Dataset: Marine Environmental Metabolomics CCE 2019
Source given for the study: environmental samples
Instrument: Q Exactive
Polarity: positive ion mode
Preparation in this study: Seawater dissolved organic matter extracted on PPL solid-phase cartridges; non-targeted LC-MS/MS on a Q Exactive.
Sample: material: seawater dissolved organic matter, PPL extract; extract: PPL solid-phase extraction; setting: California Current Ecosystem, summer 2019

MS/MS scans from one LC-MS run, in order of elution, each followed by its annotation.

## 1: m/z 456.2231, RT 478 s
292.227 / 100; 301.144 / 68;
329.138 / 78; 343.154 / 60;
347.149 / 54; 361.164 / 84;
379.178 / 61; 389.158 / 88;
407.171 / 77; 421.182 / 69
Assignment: Composition C22H34NO9+; not identified further.
Peaks: 292.227 C18H30NO2+; 329.138 C19H21O5+; 343.154 C20H23O5+; 347.149 C19H23O6+; 361.164 C20H25O6+ loss of C2H9NO3; 379.178 C20H27O7+ loss of C2H7NO2; 407.171 C21H27O8+ loss of CH7NO

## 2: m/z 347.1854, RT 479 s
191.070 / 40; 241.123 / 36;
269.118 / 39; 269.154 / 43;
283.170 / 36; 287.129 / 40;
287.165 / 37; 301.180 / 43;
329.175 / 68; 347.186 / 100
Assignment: Composition C20H27O5+; not identified further.
Peaks: 191.070 C11H11O3+; 241.123 C16H17O2+; 269.118 C17H17O3+ loss of C3H10O2; 269.154 C18H21O2+ loss of C2H6O3; 283.170 C19H23O2+ loss of CH2O2 + H2O; 287.129 C17H19O4+ loss of C3H8O; 287.165 C18H23O3+ loss of C2H4O2; 301.180 C19H25O3+ loss of CH2O2; 329.175 C20H25O4+ loss of H2O; 347.186 precursor

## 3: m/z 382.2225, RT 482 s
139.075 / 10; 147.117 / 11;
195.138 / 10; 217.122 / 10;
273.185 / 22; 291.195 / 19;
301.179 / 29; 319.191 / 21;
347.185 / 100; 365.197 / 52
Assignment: C20H32NO6+; most likely C20H28O6 as [M+NH4]+. No structure assigned.
Peaks: 139.075 C8H11O2+; 147.117 C11H15+; 195.138 C12H19O2+; 217.122 C14H17O2+; 273.185 C18H25O2+; 291.195 C18H27O3+ loss of C2H5NO3; 319.191 C19H27O4+ loss of CH5NO2; 347.185 C20H27O5+ loss of H2O + NH3; 365.197 C20H29O6+ loss of NH3

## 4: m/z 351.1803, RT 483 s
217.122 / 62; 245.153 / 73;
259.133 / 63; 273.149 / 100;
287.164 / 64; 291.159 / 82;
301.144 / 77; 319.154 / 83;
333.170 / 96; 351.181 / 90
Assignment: Composition C19H27O6+; not identified further.
Peaks: 217.122 C14H17O2+; 245.153 C16H21O2+; 259.133 C16H19O3+ loss of C3H8O3; 273.149 C17H21O3+ loss of C2H6O3; 287.164 C18H23O3+ loss of CH2O2 + H2O; 291.159 C17H23O4+ loss of C2H4O2; 301.144 C18H21O4+ loss of CH6O2; 319.154 C18H23O5+ loss of CH4O; 333.170 C19H25O5+ loss of H2O; 351.181 precursor

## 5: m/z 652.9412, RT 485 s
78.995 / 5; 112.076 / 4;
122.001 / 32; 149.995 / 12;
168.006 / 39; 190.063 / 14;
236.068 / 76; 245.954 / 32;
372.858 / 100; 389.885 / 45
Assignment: No confident match or formula.

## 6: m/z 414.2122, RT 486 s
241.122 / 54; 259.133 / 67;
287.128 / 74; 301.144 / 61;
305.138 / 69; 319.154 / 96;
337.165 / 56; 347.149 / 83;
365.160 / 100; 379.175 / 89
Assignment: C20H32NO8+; most likely C20H28O8 as [M+NH4]+. No structure assigned.
Peaks: 287.128 C17H19O4+; 301.144 C18H21O4+; 305.138 C17H21O5+; 319.154 C18H23O5+ loss of C2H9NO3; 337.165 C18H25O6+ loss of C2H7NO2; 347.149 C19H23O6+ loss of CH9NO2; 365.160 C19H25O7+ loss of CH7NO

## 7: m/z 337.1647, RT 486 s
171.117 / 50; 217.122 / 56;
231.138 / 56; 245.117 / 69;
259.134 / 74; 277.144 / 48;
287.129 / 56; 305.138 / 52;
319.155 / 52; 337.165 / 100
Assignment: Composition C18H25O6+; not identified further. Co-elutes with 6, which gives this ion as a fragment: possibly formed in the source.
Peaks: 171.117 C13H15+; 217.122 C14H17O2+; 231.138 C15H19O2+; 245.117 C15H17O3+ loss of C3H8O3; 259.134 C16H19O3+ loss of C2H6O3; 277.144 C16H21O4+ loss of C2H4O2; 287.129 C17H19O4+ loss of CH6O2; 305.138 C17H21O5+ loss of CH4O; 319.155 C18H23O5+ loss of H2O; 337.165 precursor

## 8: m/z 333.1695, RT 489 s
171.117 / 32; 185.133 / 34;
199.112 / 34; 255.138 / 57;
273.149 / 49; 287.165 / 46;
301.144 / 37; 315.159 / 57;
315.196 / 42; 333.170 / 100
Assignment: Composition C19H25O5+; not identified further.
Peaks: 171.117 C13H15+; 185.133 C14H17+; 199.112 C14H15O+; 255.138 C17H19O2+ loss of C2H6O3; 273.149 C17H21O3+ loss of C2H4O2; 287.165 C18H23O3+ loss of CH2O2; 301.144 C18H21O4+ loss of CH4O; 315.159 C19H23O4+ loss of H2O; 333.170 precursor

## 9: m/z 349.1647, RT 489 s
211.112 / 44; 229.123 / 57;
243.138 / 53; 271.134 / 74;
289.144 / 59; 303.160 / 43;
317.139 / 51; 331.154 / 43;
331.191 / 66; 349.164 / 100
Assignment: Composition C19H25O6+; not identified further.
Peaks: 211.112 C15H15O+; 229.123 C15H17O2+; 243.138 C16H19O2+; 271.134 C17H19O3+ loss of C2H6O3; 289.144 C17H21O4+ loss of C2H4O2; 303.160 C18H23O4+ loss of CH2O2; 317.139 C18H21O5+ loss of CH4O; 331.154 C19H23O5+ loss of H2O; 349.164 precursor

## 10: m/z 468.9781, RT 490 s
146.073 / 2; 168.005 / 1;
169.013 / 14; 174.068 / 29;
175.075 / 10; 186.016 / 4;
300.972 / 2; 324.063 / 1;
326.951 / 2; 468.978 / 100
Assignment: No annotation.

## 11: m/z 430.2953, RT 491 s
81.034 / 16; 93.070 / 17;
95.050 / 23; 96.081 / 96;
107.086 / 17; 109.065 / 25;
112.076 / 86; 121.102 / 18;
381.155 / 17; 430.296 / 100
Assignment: Composition C26H40NO4+; not identified further.
Peaks: 81.034 C5H5O+; 93.070 C7H9+; 95.050 C6H7O+; 96.081 C6H10N+; 107.086 C8H11+; 109.065 C7H9O+; 112.076 C6H10NO+; 121.102 C9H13+; 430.296 precursor

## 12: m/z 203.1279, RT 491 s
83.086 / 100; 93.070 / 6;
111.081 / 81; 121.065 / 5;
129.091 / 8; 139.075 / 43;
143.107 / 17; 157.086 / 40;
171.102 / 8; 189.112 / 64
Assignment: C10H19O4+; most likely C10H18O4 as [M+H]+. No structure assigned. Class: Fatty Acyls.
Chance of each structure for C10H18O4 [M+H]+: 0.18 8-ethoxy-8-oxooctanoic acid, CCOC(=O)CCCCCCC(=O)O; 0.13 Dimethyl suberate, COC(=O)CCCCCCC(=O)OC; 0.09 Sebacic acid, O=C(O)CCCCCCCCC(=O)O; 0.08 COC(=O)CCCCCCCC(=O)O; 0.52 not listed
Peaks: 83.086 C6H11+; 93.070 C7H9+; 111.081 C7H11O+ loss of C3H8O3; 121.065 C8H9O+ loss of C2H10O3; 129.091 C7H13O2+ loss of C3H6O2; 139.075 C8H11O2+ loss of C2H8O2; 143.107 C8H15O2+ loss of C2H4O2; 157.086 C8H13O3+ loss of C2H6O; 171.102 C9H15O3+ loss of CH4O; 189.112 C9H17O4+ loss of CH2

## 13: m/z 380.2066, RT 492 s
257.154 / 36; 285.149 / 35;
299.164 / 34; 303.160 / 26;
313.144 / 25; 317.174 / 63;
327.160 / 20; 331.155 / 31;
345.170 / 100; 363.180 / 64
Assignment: C20H30NO6+; most likely C20H26O6 as [M+NH4]+. No structure assigned.
Peaks: 257.154 C17H21O2+; 285.149 C18H21O3+ loss of C2H9NO3; 299.164 C19H23O3+ loss of CH7NO3; 303.160 C18H23O4+ loss of C2H7NO2; 313.144 C19H21O4+ loss of CH9NO2; 327.160 C20H23O4+ loss of 2 H2O + NH3; 331.155 C19H23O5+ loss of CH7NO; 345.170 C20H25O5+ loss of H2O + NH3; 363.180 C20H27O6+ loss of NH3

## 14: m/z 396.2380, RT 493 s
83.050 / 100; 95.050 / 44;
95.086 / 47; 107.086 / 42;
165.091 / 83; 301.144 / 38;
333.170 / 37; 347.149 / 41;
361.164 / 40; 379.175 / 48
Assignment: Composition C21H34NO6+; not identified further.
Peaks: 83.050 C5H7O+; 95.050 C6H7O+; 95.086 C7H11+; 107.086 C8H11+; 165.091 C10H13O2+; 301.144 C18H21O4+ loss of C3H13NO2; 333.170 C19H25O5+ loss of C2H9NO

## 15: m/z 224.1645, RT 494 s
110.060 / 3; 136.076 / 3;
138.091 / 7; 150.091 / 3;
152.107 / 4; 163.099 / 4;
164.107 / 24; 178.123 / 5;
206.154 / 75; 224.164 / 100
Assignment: C13H22NO2+; most likely C13H21NO2 as [M+H]+. No structure assigned.
Peaks: 136.076 C8H10NO+ loss of C5H12O; 138.091 C8H12NO+ loss of C5H10O; 152.107 C9H14NO+ loss of C4H8O; 164.107 C10H14NO+ loss of C3H8O; 178.123 C11H16NO+ loss of C2H6O; 206.154 C13H20NO+ loss of H2O; 224.164 precursor

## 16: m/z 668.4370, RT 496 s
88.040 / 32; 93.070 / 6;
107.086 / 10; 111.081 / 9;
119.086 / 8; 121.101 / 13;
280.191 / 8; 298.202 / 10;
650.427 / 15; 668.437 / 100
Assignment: Composition C36H62NO10+; not identified further.
Peaks: 88.040 C3H6NO2+; 93.070 C7H9+; 107.086 C8H11+; 111.081 C7H11O+; 119.086 C9H11+; 121.101 C9H13+; 280.191 C16H26NO3+; 298.202 C16H28NO4+; 650.427 C36H60NO9+ loss of H2O; 668.437 precursor

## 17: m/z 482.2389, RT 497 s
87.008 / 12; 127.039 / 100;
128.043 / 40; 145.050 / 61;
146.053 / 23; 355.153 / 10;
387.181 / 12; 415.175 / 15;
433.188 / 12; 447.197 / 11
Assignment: C24H36NO9+; most likely C24H32O9 as [M+NH4]+. No structure assigned.
Peaks: 87.008 C3H3O3+; 127.039 C6H7O3+; 145.050 C6H9O4+; 387.181 C22H27O6+ loss of C2H9NO3; 415.175 C23H27O7+ loss of CH9NO2; 433.188 C23H29O8+ loss of CH7NO

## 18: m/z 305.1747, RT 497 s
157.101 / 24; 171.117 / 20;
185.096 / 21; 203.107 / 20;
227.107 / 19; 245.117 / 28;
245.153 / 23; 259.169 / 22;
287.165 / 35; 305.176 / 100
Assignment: Composition C18H25O4+; not identified further.
Peaks: 157.101 C12H13+; 171.117 C13H15+; 185.096 C13H13O+; 203.107 C13H15O2+; 227.107 C15H15O2+ loss of C3H10O2; 259.169 C17H23O2+ loss of CH2O2; 287.165 C18H23O3+ loss of H2O; 305.176 precursor

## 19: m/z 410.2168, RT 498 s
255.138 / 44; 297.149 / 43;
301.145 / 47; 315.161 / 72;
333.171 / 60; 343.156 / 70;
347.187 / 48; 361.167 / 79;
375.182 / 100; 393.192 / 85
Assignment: C21H32NO7+; most likely C21H28O7 as [M+NH4]+. No structure assigned.
Peaks: 297.149 C19H21O3+; 301.145 C18H21O4+; 315.161 C19H23O4+ loss of C2H9NO3; 333.171 C19H25O5+ loss of C2H7NO2; 343.156 C20H23O5+ loss of CH9NO2; 347.187 C20H27O5+ loss of CH5NO2; 361.167 C20H25O6+ loss of CH7NO; 375.182 C21H27O6+ loss of H2O + NH3; 393.192 C21H29O7+ loss of NH3

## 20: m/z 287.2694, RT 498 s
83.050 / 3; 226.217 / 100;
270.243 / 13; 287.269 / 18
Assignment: C16H35N2O2+; most likely C16H34N2O2 as [M+H]+. No structure assigned.
Chance of each structure for C16H34N2O2 [M+H]+: 0.46 N-[2-(2-hydroxyethylamino)ethyl]dodecanamide, CCCCCCCCCCCC(=O)NCCNCCO; 0.54 not listed
Peaks: 226.217 C14H28NO+ loss of C2H7NO; 270.243 C16H32NO2+ loss of NH3; 287.269 precursor

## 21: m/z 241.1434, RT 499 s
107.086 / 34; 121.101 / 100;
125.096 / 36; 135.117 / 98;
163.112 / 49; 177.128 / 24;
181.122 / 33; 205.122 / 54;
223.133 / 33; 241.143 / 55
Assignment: C13H21O4+; most likely C13H20O4 as [M+H]+. No structure assigned.
Peaks: 107.086 C8H11+; 121.101 C9H13+; 125.096 C8H13O+; 135.117 C10H15+; 163.112 C11H15O+ loss of C2H6O3; 177.128 C12H17O+ loss of CH2O2 + H2O; 181.122 C11H17O2+ loss of C2H4O2; 205.122 C13H17O2+ loss of 2 H2O; 223.133 C13H19O3+ loss of H2O; 241.143 precursor

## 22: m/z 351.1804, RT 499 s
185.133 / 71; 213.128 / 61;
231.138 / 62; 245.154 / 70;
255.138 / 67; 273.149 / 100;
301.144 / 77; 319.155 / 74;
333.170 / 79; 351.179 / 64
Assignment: Not annotated.

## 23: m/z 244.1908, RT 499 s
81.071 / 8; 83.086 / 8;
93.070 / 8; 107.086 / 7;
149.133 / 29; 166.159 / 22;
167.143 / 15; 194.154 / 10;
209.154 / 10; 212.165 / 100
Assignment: Composition C13H26NO3+; not identified further. Class: Fatty Acyls.
Peaks: 81.071 C6H9+; 83.086 C6H11+; 93.070 C7H9+; 107.086 C8H11+; 149.133 C11H17+ loss of C2H9NO3; 166.159 C11H20N+ loss of C2H6O3; 167.143 C11H19O+ loss of C2H7NO2; 194.154 C12H20NO+ loss of CH6O2; 209.154 C13H21O2+ loss of H2O + NH3; 212.165 C12H22NO2+ loss of CH4O

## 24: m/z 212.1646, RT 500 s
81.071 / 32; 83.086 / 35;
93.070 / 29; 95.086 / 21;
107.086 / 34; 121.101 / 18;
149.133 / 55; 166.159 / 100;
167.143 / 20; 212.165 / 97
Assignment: Composition C12H22NO2+; not identified further.
Peaks: 81.071 C6H9+; 83.086 C6H11+; 93.070 C7H9+; 95.086 C7H11+; 107.086 C8H11+; 121.101 C9H13+ loss of C3H9NO2; 149.133 C11H17+ loss of CH5NO2; 166.159 C11H20N+ loss of CH2O2; 167.143 C11H19O+ loss of CH3NO; 212.165 precursor

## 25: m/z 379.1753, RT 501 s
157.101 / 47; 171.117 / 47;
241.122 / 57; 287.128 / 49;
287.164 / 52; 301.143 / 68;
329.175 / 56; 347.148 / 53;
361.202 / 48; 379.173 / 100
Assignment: No annotation.

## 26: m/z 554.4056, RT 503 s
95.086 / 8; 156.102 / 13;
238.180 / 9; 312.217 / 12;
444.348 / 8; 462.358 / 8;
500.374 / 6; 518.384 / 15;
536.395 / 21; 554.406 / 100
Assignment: C31H56NO7+; most likely C31H55NO7 as [M+H]+. No structure assigned.
Peaks: 95.086 C7H11+; 156.102 C8H14NO2+; 238.180 C14H24NO2+; 312.217 C17H30NO4+; 444.348 C28H46NO3+; 462.358 C28H48NO4+ loss of C3H8O3; 500.374 C31H50NO4+ loss of 3 H2O; 518.384 C31H52NO5+ loss of 2 H2O; 536.395 C31H54NO6+ loss of H2O; 554.406 precursor

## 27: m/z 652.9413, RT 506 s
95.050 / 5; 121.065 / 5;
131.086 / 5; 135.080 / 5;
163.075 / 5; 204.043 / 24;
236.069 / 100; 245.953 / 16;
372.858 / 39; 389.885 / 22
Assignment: Not annotated.

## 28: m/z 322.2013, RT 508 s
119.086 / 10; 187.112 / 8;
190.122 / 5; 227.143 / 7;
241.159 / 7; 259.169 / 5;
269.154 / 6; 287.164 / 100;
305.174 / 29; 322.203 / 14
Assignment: C18H28NO4+; most likely C18H24O4 as [M+NH4]+. No structure assigned.
Chance of each structure for C18H24O4 [M+NH4]+: 0.14 CC1=CC(=O)C(C)(CCC(=O)O)C2C3CC4CC12CC4(C)O3; 0.13 CC(C=CC1(O)C(C)=C(C2CC2)C(=O)CC1(C)C)=CC(=O)O; 0.06 C=CCC1=C(C)C(O)(C=CC(C)=CC(=O)O)C(C)(C)CC1=O; 0.06 CC12CCC34CC3(CC(=O)O)C(=O)CCC4C1(C)CCC2=O; 0.61 not listed
Peaks: 119.086 C9H11+; 187.112 C13H15O+; 190.122 C12H16NO+; 227.143 C16H19O+ loss of C2H9NO3; 241.159 C17H21O+ loss of CH7NO3; 259.169 C17H23O2+ loss of CH5NO2; 269.154 C18H21O2+ loss of 2 H2O + NH3; 287.164 C18H23O3+ loss of H2O + NH3; 305.174 C18H25O4+ loss of NH3; 322.203 precursor

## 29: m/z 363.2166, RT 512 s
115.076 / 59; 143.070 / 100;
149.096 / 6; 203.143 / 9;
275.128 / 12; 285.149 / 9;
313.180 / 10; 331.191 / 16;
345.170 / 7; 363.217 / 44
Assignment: Composition C21H31O5+; not identified further.
Peaks: 115.076 C6H11O2+; 143.070 C7H11O3+; 149.096 C10H13O+; 203.143 C14H19O+; 275.128 C16H19O4+ loss of C5H12O; 285.149 C18H21O3+ loss of C3H10O2; 313.180 C20H25O3+ loss of CH6O2; 331.191 C20H27O4+ loss of CH4O; 363.217 precursor

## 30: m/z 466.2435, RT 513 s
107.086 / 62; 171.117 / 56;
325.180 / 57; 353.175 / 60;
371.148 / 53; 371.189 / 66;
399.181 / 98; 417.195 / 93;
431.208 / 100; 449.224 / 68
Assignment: C24H36NO8+; most likely C24H32O8 as [M+NH4]+. No structure assigned.
Peaks: 107.086 C8H11+; 171.117 C13H15+; 325.180 C21H25O3+; 353.175 C22H25O4+; 399.181 C23H27O6+ loss of CH9NO2; 431.208 C24H31O7+ loss of H2O + NH3

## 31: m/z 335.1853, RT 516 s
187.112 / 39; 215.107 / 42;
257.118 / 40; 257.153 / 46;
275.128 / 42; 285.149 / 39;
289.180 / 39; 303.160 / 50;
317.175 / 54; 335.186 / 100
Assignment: Composition C19H27O5+; not identified further.
Peaks: 187.112 C13H15O+; 215.107 C14H15O2+; 257.118 C16H17O3+ loss of C3H10O2; 275.128 C16H19O4+ loss of C3H8O; 285.149 C18H21O3+ loss of CH6O2; 289.180 C18H25O3+ loss of CH2O2; 303.160 C18H23O4+ loss of CH4O; 317.175 C19H25O4+ loss of H2O; 335.186 precursor

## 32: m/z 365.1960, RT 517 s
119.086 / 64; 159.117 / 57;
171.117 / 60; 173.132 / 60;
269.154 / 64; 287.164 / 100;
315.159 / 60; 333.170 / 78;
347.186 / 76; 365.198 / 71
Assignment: Composition C20H29O6+; not identified further.
Peaks: 119.086 C9H11+; 159.117 C12H15+; 171.117 C13H15+; 173.132 C13H17+; 269.154 C18H21O2+ loss of C2H8O4; 287.164 C18H23O3+ loss of C2H6O3; 315.159 C19H23O4+ loss of CH6O2; 333.170 C19H25O5+ loss of CH4O; 347.186 C20H27O5+ loss of H2O; 365.198 precursor

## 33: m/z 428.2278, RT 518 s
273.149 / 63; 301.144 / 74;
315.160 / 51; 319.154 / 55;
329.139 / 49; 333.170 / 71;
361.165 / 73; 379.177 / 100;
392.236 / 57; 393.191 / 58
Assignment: C21H34NO8+; most likely C21H30O8 as [M+NH4]+. No structure assigned.
Peaks: 301.144 C18H21O4+; 315.160 C19H23O4+; 319.154 C18H23O5+; 329.139 C19H21O5+ loss of C2H13NO3; 333.170 C19H25O5+ loss of C2H9NO3; 361.165 C20H25O6+ loss of CH9NO2; 379.177 C20H27O7+ loss of CH7NO; 393.191 C21H29O7+ loss of H2O + NH3

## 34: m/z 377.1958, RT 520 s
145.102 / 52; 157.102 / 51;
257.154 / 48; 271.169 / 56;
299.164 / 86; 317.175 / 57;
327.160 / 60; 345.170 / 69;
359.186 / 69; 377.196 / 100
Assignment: Composition C21H29O6+; not identified further.
Peaks: 145.102 C11H13+; 157.102 C12H13+; 257.154 C17H21O2+; 299.164 C19H23O3+ loss of C2H6O3; 317.175 C19H25O4+ loss of C2H4O2; 327.160 C20H23O4+ loss of CH6O2; 345.170 C20H25O5+ loss of CH4O; 359.186 C21H27O5+ loss of H2O; 377.196 precursor

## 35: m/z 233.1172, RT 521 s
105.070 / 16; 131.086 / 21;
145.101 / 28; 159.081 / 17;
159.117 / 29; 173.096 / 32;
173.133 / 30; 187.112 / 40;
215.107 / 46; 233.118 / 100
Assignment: Composition C14H17O3+; not identified further.
Peaks: 105.070 C8H9+; 131.086 C10H11+; 145.101 C11H13+ loss of C3H4O3; 159.081 C11H11O+ loss of C3H6O2; 159.117 C12H15+ loss of C2H2O3; 173.096 C12H13O+ loss of C2H4O2; 187.112 C13H15O+ loss of CH2O2; 215.107 C14H15O2+ loss of H2O; 233.118 precursor

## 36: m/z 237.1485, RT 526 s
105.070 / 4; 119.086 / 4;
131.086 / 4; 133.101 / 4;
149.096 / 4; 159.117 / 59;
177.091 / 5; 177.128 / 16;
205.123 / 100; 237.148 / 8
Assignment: C14H21O3+; most likely C14H20O3 as [M+H]+. No structure assigned.
Peaks: 131.086 C10H11+; 133.101 C10H13+; 159.117 C12H15+ loss of C2H6O3; 177.091 C11H13O2+ loss of C3H8O; 177.128 C12H17O+ loss of C2H4O2; 205.123 C13H17O2+ loss of CH4O; 237.148 precursor

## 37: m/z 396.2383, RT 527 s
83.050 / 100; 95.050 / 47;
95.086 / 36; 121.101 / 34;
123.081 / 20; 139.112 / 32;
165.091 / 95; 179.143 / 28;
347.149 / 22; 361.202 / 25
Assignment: Composition C21H34NO6+; not identified further.
Peaks: 83.050 C5H7O+; 95.050 C6H7O+; 95.086 C7H11+; 121.101 C9H13+; 123.081 C8H11O+; 139.112 C9H15O+; 165.091 C10H13O2+; 179.143 C12H19O+; 361.202 C21H29O5+ loss of H2O + NH3

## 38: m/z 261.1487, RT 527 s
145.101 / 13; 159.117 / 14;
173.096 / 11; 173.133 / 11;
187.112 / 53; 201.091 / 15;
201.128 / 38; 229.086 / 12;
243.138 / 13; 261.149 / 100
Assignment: Composition C16H21O3+; not identified further.
Peaks: 145.101 C11H13+; 159.117 C12H15+; 173.096 C12H13O+ loss of C4H8O2; 173.133 C13H17+ loss of C3H4O3; 187.112 C13H15O+ loss of C3H6O2; 201.091 C13H13O2+ loss of C3H8O; 201.128 C14H17O+ loss of C2H4O2; 243.138 C16H19O2+ loss of H2O; 261.149 precursor
